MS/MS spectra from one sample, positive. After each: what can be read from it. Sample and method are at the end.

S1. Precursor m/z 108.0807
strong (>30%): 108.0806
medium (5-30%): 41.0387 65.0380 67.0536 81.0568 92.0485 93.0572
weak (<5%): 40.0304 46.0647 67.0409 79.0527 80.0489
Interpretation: Composition C7H10N+; not identified further. Class: Pyridines and derivatives.

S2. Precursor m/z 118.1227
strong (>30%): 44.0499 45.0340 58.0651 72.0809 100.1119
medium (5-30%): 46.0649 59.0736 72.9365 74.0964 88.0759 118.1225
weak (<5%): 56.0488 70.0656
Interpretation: The precursor loses H2O (water) to 100.1119, C4H11N (diethylamine) to 45.0340. [M+H]+, C6H15NO, CCN(CC)CCO, N,N-Diethylethanolamine [level 2]. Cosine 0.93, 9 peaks.

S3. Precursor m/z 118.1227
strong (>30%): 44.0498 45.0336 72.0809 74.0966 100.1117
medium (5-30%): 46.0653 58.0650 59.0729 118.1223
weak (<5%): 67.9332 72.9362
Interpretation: Losses: H2O (water) to 100.1117, C4H11N (diethylamine) to 45.0336. C6H15NO, seen as [M+H]+. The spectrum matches N,N-Diethylethanolamine, CCN(CC)CCO (MSI level 2). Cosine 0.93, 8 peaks.

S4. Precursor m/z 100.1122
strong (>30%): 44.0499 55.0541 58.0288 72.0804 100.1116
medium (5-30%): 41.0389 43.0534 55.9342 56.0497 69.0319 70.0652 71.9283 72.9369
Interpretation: Assigned ions: 72.0804 C4H10N+, 55.0541 C4H7+, 44.0499 C2H6N+. Likely formula C6H13N ([M+H]+, ion C6H14N+).
Candidates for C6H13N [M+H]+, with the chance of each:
13% CC1CCCCN1
6% Cyclohexylamine, NC1CCCCC1
3% 2,5-dimethylpyrrolidine, CC1CCC(C)N1
78% something else

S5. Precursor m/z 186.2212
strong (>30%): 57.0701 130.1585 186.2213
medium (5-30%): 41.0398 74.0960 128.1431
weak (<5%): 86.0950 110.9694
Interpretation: Assigned ions: 130.1585 C8H20N+, 57.0701 C4H9+. Composition C12H28N+; not identified further. Class: Organonitrogen compounds.

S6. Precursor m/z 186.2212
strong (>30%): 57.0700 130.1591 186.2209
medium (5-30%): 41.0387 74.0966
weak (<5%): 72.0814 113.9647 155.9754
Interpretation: Main product ions: 130.1591 C8H20N+, 74.0966 C4H12N+, 57.0700 C4H9+, 41.0387 C3H5+. Composition C12H28N+; not identified further.

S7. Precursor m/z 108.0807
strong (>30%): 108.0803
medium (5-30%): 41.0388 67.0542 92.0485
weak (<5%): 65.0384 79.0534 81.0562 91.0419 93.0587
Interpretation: Fragment formulas: 92.0485 C6H6N+, 79.0534 C6H7+, 67.0542 C5H7+, 65.0384 C5H5+, 41.0388 C3H5+. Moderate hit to 2,6-Dimethylpyridine, Cc1cccc(C)n1; C7H9N as [M+H]+. The formula is firmer than the structure. Could also be 3,5-Dimethylpyridine (Cc1cncc(C)c1). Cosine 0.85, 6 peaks.

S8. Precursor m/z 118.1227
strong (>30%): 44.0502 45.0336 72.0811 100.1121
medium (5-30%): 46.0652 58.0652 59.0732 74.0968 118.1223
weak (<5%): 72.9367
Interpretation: Assigned ions: 100.1121 C6H14N+, 44.0502 C2H6N+. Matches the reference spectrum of N,N-Diethylethanolamine. Formula C6H15NO, ion [M+H]+, structure CCN(CC)CCO. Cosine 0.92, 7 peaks.

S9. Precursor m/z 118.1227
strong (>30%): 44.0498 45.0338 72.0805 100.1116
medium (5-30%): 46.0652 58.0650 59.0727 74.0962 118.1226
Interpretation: The precursor loses H2O (water) to 100.1116, C4H11N (diethylamine) to 45.0338. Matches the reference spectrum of N,N-Diethylethanolamine. Formula C6H15NO, ion [M+H]+, structure CCN(CC)CCO. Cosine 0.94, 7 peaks.

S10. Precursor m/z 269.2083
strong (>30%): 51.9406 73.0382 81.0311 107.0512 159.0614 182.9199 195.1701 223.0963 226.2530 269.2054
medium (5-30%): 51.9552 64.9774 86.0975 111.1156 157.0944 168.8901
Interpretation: No confident match or formula.

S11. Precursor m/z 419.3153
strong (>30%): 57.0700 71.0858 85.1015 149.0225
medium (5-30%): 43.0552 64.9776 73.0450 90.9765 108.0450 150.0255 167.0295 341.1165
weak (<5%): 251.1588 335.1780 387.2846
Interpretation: Main product ions: 71.0858 C5H11+, 57.0700 C4H9+. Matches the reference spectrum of Bis(3,5,5-trimethylhexyl) phthalate. Formula C26H42O4, ion [M+H]+, structure CC(CCOC(=O)c1ccccc1C(=O)OCCC(C)CC(C)(C)C)CC(C)(C)C. No standard was run, so an isomer is possible. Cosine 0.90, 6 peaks.

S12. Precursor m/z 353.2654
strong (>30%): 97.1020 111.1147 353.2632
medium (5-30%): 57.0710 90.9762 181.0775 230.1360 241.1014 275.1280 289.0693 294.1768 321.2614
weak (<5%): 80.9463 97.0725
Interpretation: Not annotated.

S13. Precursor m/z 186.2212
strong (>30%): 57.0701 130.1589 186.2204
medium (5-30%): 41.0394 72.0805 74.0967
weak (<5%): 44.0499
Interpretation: Composition C12H28N+; not identified further. Class: Organonitrogen compounds.

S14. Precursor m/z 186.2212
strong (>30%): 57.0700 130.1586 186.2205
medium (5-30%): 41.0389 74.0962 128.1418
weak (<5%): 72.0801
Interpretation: Composition C12H28N+; not identified further. Class: Organonitrogen compounds.

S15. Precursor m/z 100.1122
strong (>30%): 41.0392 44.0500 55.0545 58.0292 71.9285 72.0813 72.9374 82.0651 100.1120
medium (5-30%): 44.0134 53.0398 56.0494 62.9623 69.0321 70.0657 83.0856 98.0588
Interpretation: Peaks explained: 83.0856 C6H11+, 72.0813 C4H10N+, 70.0657 C4H8N+, 55.0545 C4H7+, 44.0500 C2H6N+, 41.0392 C3H5+. Likely formula C6H13N ([M+H]+, ion C6H14N+).
Candidates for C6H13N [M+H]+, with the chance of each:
13% CC1CCCCN1
6% Cyclohexylamine, NC1CCCCC1
3% 2,5-dimethylpyrrolidine, CC1CCC(C)N1
78% something else

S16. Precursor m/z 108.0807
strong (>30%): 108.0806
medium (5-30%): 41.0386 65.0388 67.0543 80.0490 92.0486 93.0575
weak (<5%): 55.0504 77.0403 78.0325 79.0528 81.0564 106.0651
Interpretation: Fragments: 92.0486 C6H6N+, 80.0490 C5H6N+, 67.0543 C5H7+, 65.0388 C5H5+, 41.0386 C3H5+. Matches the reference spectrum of 2,6-Dimethylpyridine. Formula C7H9N, ion [M+H]+, structure Cc1cccc(C)n1. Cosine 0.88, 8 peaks.

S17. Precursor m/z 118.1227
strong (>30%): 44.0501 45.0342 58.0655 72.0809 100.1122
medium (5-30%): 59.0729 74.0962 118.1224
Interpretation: Assigned ions: 100.1122 C6H14N+, 72.0809 C4H10N+, 45.0342 C2H5O+, 44.0501 C2H6N+. Putatively N,N-Diethylethanolamine (C6H15NO, [M+H]+): CCN(CC)CCO. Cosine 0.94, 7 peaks.

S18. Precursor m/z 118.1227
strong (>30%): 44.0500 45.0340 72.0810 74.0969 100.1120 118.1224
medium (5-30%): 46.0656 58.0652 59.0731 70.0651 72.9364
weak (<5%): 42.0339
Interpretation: Main product ions: 72.0810 C4H10N+, 45.0340 C2H5O+, 44.0500 C2H6N+. Putatively N,N-Diethylethanolamine (C6H15NO, [M+H]+): CCN(CC)CCO. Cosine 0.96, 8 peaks.

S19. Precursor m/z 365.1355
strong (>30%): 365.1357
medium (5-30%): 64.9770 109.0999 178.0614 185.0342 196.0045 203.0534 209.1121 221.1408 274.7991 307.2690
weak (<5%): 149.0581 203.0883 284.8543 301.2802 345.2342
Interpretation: Not annotated.

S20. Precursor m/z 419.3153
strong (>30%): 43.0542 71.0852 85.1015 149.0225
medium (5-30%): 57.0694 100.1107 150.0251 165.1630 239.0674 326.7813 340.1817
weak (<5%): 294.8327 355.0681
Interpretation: Fragment formulas: 149.0225 C8H5O3+, 85.1015 C6H13+, 71.0852 C5H11+. Bis(3,5,5-trimethylhexyl) phthalate, C26H42O4, [M+H]+, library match (level 2). SMILES CC(CCOC(=O)c1ccccc1C(=O)OCCC(C)CC(C)(C)C)CC(C)(C)C A positional isomer or stereoisomer could give the same spectrum. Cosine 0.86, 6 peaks.

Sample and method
Source: Homo sapiens
Instrument: 6545 Q-TOF LC/MS
Title: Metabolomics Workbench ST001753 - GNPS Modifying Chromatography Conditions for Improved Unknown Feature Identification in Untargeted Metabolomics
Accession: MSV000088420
